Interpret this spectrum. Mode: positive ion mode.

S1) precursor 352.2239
[95.062:110]
[110.072:999] = C5H8N3+
[111.075:79]
[156.077:262] = C6H10N3O2+
[288.208:323]
[289.212:72]
[306.218:342] = C17H28N3O2+
[308.233:64]
[334.214:220] = C18H28N3O3+
[352.224:599] = C18H30N3O4+ (precursor)
Identity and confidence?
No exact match. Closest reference: a known compound, CCCCCCCCCC(=O)N=C(Cc1c[nH]cn1)C(=O)O ([M+H]+ 308.1969), shifted by +44.0262 (+C2H4O). 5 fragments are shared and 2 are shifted. Likely C18H29N3O4, observed as [M+H]+. Treat the relationship as a lead only. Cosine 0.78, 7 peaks. Observed at 225 s.

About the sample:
Instrument: maXis
Preparation in this study: Fatty acids chemically coupled to amines; crude mixtures analysed by LC-MS/MS on a Bruker maXis Q-ToF in positive mode, Kinetex polar C18 column, water/acetonitrile with 0.1% formic acid gradient.
This injection: method: LC-MS/MS positive mode, maXis Q-ToF; run type: standard; material: synthetic N-acyl amide mixture from C20:5 fatty acid
Study: Synthetic mixtures of acyl amides
Accession: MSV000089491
